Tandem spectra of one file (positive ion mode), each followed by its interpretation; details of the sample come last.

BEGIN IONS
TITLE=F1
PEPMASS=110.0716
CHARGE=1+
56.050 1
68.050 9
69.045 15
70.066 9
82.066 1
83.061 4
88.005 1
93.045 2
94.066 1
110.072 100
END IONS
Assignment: Ion formula C5H8N3+; adduct and structure open. Retention 2 s.
Peak assignments: m/z 56.050 C3H6N+; m/z 68.050 C4H6N+; m/z 69.045 C3H5N2+; m/z 70.066 C4H8N+; m/z 83.061 C4H7N2+; m/z 93.045 C5H5N2+; m/z 110.072 precursor

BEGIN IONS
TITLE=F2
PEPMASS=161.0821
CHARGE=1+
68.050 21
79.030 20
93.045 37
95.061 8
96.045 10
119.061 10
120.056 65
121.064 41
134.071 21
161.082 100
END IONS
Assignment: Ion formula C8H9N4+; adduct and structure open. Retention 3 s.
Peak assignments: m/z 68.050 C4H6N+; m/z 79.030 C4H3N2+; m/z 93.045 C5H5N2+; m/z 95.061 C5H7N2+; m/z 119.061 C7H7N2+; m/z 120.056 C6H6N3+; m/z 121.064 C6H7N3+•; m/z 134.071 C7H8N3+; m/z 161.082 precursor

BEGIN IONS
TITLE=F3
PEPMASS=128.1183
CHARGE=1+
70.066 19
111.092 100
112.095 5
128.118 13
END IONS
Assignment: Ion formula C6H14N3+; adduct and structure open. Retention 3 s.
Peak assignments: m/z 70.066 C4H8N+; m/z 111.092 C6H11N2+; m/z 128.118 precursor
Possible structures for C6H13N3 [M+H]+ (probability): (2-methyl-1,4,5,6-tetrahydropyrimidin-6-yl)methanamine, CC1=NCCC(CN)N1, p=0.06; 3-(3-aminopropylamino)propanenitrile, N#CCCNCCCN, p=0.06; not listed, p=0.88

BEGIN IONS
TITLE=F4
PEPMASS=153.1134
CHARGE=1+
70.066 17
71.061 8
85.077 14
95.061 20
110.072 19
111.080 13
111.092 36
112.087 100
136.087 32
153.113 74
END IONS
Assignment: Ion formula C7H13N4+; adduct and structure open. Retention 3 s.
Peak assignments: m/z 70.066 C4H8N+; m/z 71.061 C3H7N2+; m/z 85.077 C4H9N2+; m/z 95.061 C5H7N2+; m/z 110.072 C5H8N3+; m/z 111.092 C6H11N2+; m/z 112.087 C5H10N3+; m/z 136.087 C7H10N3+; m/z 153.113 precursor

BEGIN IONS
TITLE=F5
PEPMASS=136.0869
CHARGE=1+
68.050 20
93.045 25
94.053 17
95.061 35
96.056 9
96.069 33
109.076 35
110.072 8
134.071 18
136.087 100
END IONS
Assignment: Ion formula C7H10N3+; adduct and structure open. Co-elutes with F4, which gives this ion as a fragment: possibly formed in the source. Retention 4 s.
Peak assignments: m/z 68.050 C4H6N+; m/z 93.045 C5H5N2+; m/z 94.053 C5H6N2+•; m/z 95.061 C5H7N2+; m/z 96.056 C4H6N3+; m/z 109.076 C6H9N2+; m/z 110.072 C5H8N3+; m/z 136.087 precursor

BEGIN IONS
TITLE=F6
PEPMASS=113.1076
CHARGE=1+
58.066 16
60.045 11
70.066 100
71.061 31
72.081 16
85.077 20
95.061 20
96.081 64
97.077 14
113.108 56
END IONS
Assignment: Ion C6H13N2+, likely [M+H]+ of C6H12N2; structure open. Retention 4 s.
Peak assignments: m/z 58.066 C3H8N+; m/z 70.066 C4H8N+; m/z 71.061 C3H7N2+; m/z 72.081 C4H10N+; m/z 85.077 C4H9N2+; m/z 96.081 C6H10N+; m/z 97.077 C5H9N2+; m/z 113.108 precursor

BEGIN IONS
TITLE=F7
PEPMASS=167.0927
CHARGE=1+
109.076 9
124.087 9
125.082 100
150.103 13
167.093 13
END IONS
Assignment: Ion C7H11N4O+, likely [M+H]+ of C7H10N4O; structure open. Likely class: Organonitrogen compounds. Retention 4 s.
Peak assignments: m/z 109.076 C6H9N2+; m/z 124.087 C6H10N3+; m/z 125.082 C5H9N4+; m/z 167.093 precursor
Possible structures for C7H10N4O [M+H]+ (probability): CC(=O)Nc1nc(C)nc(C)n1 (in silico), p=0.09; CC(=O)Nc1nnc(C)c(C)n1 (in silico), p=0.05; N-(4-amino-2-methylpyrimidin-5-yl)acetamide, CC(=O)Nc1cnc(C)nc1N, p=0.04; not listed, p=0.82

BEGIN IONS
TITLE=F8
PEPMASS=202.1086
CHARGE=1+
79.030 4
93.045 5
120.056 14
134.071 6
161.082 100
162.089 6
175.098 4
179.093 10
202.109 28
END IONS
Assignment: Ion formula C10H12N5+; adduct and structure open. Retention 4 s.
Peak assignments: m/z 79.030 C4H3N2+; m/z 93.045 C5H5N2+; m/z 120.056 C6H6N3+; m/z 134.071 C7H8N3+; m/z 161.082 C8H9N4+; m/z 175.098 C9H11N4+; m/z 202.109 precursor

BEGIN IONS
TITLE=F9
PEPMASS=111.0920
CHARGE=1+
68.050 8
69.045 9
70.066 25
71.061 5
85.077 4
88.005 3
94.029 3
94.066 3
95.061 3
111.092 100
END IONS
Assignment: Ion formula C6H11N2+; adduct and structure open. Retention 10 s.
Peak assignments: m/z 68.050 C4H6N+; m/z 69.045 C3H5N2+; m/z 70.066 C4H8N+; m/z 71.061 C3H7N2+; m/z 85.077 C4H9N2+; m/z 94.066 C6H8N+; m/z 95.061 C5H7N2+; m/z 111.092 precursor

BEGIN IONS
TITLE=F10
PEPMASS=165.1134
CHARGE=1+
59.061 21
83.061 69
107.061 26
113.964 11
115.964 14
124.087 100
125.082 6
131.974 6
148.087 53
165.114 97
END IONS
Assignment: Ion formula C8H13N4+; adduct and structure open. Retention 18 s.
Peak assignments: m/z 59.061 C2H7N2+; m/z 83.061 C4H7N2+; m/z 107.061 C6H7N2+; m/z 124.087 C6H10N3+; m/z 125.082 C5H9N4+; m/z 148.087 C8H10N3+; m/z 165.114 precursor

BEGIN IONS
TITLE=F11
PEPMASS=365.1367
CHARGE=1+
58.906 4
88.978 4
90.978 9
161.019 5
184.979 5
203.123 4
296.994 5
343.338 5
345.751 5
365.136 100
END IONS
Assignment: No annotation. Retention 21 s.

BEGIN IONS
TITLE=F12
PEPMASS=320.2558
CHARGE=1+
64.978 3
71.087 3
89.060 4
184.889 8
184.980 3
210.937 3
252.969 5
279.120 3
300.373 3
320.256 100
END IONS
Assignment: No annotation. Retention 28 s.

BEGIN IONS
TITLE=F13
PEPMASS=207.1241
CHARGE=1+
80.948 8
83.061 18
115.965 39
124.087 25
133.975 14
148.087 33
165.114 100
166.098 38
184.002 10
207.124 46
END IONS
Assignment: Ion formula C10H15N4O+; adduct and structure open. Retention 28 s.
Peak assignments: m/z 83.061 C4H7N2+; m/z 124.087 C6H10N3+; m/z 148.087 C8H10N3+; m/z 165.114 C8H13N4+; m/z 166.098 C8H12N3O+; m/z 207.124 precursor

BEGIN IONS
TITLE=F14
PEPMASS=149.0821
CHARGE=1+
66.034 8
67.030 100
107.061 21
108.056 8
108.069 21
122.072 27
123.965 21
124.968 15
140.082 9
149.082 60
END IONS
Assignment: Ion formula C7H9N4+; adduct and structure open. Retention 35 s.
Peak assignments: m/z 66.034 C4H4N+; m/z 67.030 C3H3N2+; m/z 107.061 C6H7N2+; m/z 108.056 C5H6N3+; m/z 108.069 C6H8N2+•; m/z 122.072 C6H8N3+; m/z 149.082 precursor
Possible structures for C7H8N4 [M+H]+ (probability): (2,6-dimethylpyrimidin-4-yl)cyanamide, Cc1cc(NC#N)nc(C)n1, p=0.26; (4,6-Dimethylpyrimidin-2-yl)cyanamide, Cc1cc(C)nc(NC#N)n1, p=0.12; 5,7-dimethyl-[1,2,4]triazolo[1,5-a]pyrimidine, Cc1cc(C)n2ncnc2n1, p=0.09; not listed, p=0.53

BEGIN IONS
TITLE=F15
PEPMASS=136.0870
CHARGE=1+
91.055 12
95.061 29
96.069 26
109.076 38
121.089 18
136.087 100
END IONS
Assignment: Ion formula C7H10N3+; adduct and structure open. Retention 35 s.
Peak assignments: m/z 95.061 C5H7N2+; m/z 109.076 C6H9N2+; m/z 136.087 precursor

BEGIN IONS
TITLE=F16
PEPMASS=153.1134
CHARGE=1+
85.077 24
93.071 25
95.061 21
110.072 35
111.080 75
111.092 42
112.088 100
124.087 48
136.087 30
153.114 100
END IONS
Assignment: Ion formula C7H13N4+; adduct and structure open. Retention 35 s.
Peak assignments: m/z 85.077 C4H9N2+; m/z 95.061 C5H7N2+; m/z 110.072 C5H8N3+; m/z 111.092 C6H11N2+; m/z 112.088 C5H10N3+; m/z 124.087 C6H10N3+; m/z 136.087 C7H10N3+; m/z 153.114 precursor

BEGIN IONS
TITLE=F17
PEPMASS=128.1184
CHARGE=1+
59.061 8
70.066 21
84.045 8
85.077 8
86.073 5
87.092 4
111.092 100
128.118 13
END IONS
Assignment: Ion formula C6H14N3+; adduct and structure open. Retention 37 s.
Peak assignments: m/z 59.061 C2H7N2+; m/z 70.066 C4H8N+; m/z 85.077 C4H9N2+; m/z 87.092 C4H11N2+; m/z 111.092 C6H11N2+; m/z 128.118 precursor
Possible structures for C6H13N3 [M+H]+ (probability): (2-methyl-1,4,5,6-tetrahydropyrimidin-6-yl)methanamine, CC1=NCCC(CN)N1, p=0.06; 3-(3-aminopropylamino)propanenitrile, N#CCCNCCCN, p=0.06; not listed, p=0.88

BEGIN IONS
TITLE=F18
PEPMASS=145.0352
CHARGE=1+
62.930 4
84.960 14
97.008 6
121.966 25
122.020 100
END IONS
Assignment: Unknown. Retention 61 s.

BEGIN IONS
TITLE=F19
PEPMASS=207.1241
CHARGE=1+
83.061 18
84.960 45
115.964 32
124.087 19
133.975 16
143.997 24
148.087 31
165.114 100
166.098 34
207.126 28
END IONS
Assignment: Ion formula C10H15N4O+; adduct and structure open. Retention 126 s.
Peak assignments: m/z 83.061 C4H7N2+; m/z 124.087 C6H10N3+; m/z 148.087 C8H10N3+; m/z 165.114 C8H13N4+; m/z 166.098 C8H12N3O+; m/z 207.126 precursor

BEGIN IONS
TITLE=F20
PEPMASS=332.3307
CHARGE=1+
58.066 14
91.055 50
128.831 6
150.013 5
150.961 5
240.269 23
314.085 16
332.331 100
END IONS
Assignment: [M]+ of C23H42N: Benzyl-dimethyl-tetradecylammonium, CCCCCCCCCCCCCC[N+](C)(C)Cc1ccccc1, or an isomer much like it. Retention 152 s.
Peak assignments: m/z 58.066 C3H8N+; m/z 91.055 C7H7+; m/z 240.269 C16H34N+; m/z 332.331 precursor
Possible structures for C23H42N [M]+ (probability): Benzyl-dimethyl-tetradecylammonium, CCCCCCCCCCCCCC[N+](C)(C)Cc1ccccc1, p=0.46; not listed, p=0.54

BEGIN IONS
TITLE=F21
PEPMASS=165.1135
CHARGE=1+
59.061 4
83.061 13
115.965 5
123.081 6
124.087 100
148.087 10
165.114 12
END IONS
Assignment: Ion formula C8H13N4+; adduct and structure open. Retention 159 s.
Peak assignments: m/z 59.061 C2H7N2+; m/z 83.061 C4H7N2+; m/z 124.087 C6H10N3+; m/z 148.087 C8H10N3+; m/z 165.114 precursor

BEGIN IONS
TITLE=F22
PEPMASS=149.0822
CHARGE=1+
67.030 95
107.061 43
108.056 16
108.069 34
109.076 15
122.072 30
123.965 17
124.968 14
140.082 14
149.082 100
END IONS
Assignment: Ion formula C7H9N4+; adduct and structure open. Retention 166 s.
Peak assignments: m/z 67.030 C3H3N2+; m/z 107.061 C6H7N2+; m/z 108.056 C5H6N3+; m/z 108.069 C6H8N2+•; m/z 109.076 C6H9N2+; m/z 122.072 C6H8N3+; m/z 149.082 precursor

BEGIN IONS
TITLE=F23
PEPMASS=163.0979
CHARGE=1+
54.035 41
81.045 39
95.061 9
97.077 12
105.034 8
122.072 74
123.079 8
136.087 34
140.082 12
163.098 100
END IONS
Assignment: Ion formula C8H11N4+; adduct and structure open. Retention 167 s.
Peak assignments: m/z 54.035 C3H4N+; m/z 81.045 C4H5N2+; m/z 95.061 C5H7N2+; m/z 97.077 C5H9N2+; m/z 122.072 C6H8N3+; m/z 123.079 C6H9N3+•; m/z 136.087 C7H10N3+; m/z 163.098 precursor

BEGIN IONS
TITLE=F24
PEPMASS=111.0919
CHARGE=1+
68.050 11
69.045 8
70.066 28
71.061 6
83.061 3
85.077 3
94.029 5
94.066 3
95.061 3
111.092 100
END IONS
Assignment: Ion formula C6H11N2+; adduct and structure open. Retention 179 s.
Peak assignments: m/z 68.050 C4H6N+; m/z 69.045 C3H5N2+; m/z 70.066 C4H8N+; m/z 71.061 C3H7N2+; m/z 83.061 C4H7N2+; m/z 85.077 C4H9N2+; m/z 94.066 C6H8N+; m/z 95.061 C5H7N2+; m/z 111.092 precursor

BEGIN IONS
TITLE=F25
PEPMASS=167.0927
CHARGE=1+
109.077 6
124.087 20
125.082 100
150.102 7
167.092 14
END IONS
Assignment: Ion C7H11N4O+, likely [M+H]+ of C7H10N4O; structure open. Retention 183 s.
Peak assignments: m/z 109.077 C6H9N2+; m/z 124.087 C6H10N3+; m/z 125.082 C5H9N4+; m/z 167.092 precursor
Possible structures for C7H10N4O [M+H]+ (probability): CC(=O)Nc1nc(C)nc(C)n1 (in silico), p=0.06; CC(=O)Nc1nnc(C)c(C)n1 (in silico), p=0.05; N-[6-(methylamino)pyrimidin-4-yl]acetamide, CNc1cc(NC(C)=O)ncn1, p=0.04; not listed, p=0.85

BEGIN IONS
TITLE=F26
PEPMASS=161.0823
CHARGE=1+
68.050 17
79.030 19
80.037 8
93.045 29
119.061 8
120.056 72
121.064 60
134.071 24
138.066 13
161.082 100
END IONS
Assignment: Ion formula C8H9N4+; adduct and structure open. Retention 188 s.
Peak assignments: m/z 68.050 C4H6N+; m/z 79.030 C4H3N2+; m/z 80.037 C4H4N2+•; m/z 93.045 C5H5N2+; m/z 119.061 C7H7N2+; m/z 120.056 C6H6N3+; m/z 121.064 C6H7N3+•; m/z 134.071 C7H8N3+; m/z 161.082 precursor

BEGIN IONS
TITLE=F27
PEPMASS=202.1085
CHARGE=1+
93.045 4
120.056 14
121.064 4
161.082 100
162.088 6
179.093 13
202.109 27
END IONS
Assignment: Ion formula C10H12N5+; adduct and structure open. Retention 195 s.
Peak assignments: m/z 93.045 C5H5N2+; m/z 120.056 C6H6N3+; m/z 161.082 C8H9N4+; m/z 202.109 precursor

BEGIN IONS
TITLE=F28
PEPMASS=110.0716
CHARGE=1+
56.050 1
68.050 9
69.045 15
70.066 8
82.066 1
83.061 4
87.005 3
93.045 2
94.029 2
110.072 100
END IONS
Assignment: Ion formula C5H8N3+; adduct and structure open. Retention 199 s.
Peak assignments: m/z 56.050 C3H6N+; m/z 68.050 C4H6N+; m/z 69.045 C3H5N2+; m/z 70.066 C4H8N+; m/z 83.061 C4H7N2+; m/z 93.045 C5H5N2+; m/z 110.072 precursor

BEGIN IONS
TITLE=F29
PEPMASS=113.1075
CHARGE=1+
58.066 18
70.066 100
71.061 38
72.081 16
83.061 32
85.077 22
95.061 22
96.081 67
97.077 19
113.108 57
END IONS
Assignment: Ion C6H13N2+, likely [M+H]+ of C6H12N2; structure open. Retention 210 s.
Peak assignments: m/z 58.066 C3H8N+; m/z 70.066 C4H8N+; m/z 71.061 C3H7N2+; m/z 72.081 C4H10N+; m/z 83.061 C4H7N2+; m/z 85.077 C4H9N2+; m/z 96.081 C6H10N+; m/z 97.077 C5H9N2+; m/z 113.108 precursor

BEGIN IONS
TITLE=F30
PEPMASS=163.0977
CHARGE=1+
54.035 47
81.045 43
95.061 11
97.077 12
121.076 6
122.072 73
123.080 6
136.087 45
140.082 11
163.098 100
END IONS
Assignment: Ion formula C8H11N4+; adduct and structure open. Retention 218 s.
Peak assignments: m/z 54.035 C3H4N+; m/z 81.045 C4H5N2+; m/z 95.061 C5H7N2+; m/z 97.077 C5H9N2+; m/z 121.076 C7H9N2+; m/z 122.072 C6H8N3+; m/z 136.087 C7H10N3+; m/z 163.098 precursor

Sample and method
Instrument: Q Exactive
Method: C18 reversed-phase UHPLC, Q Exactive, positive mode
Run type: blank
Study: Lab Serum Samples - No Phree Kit 020520
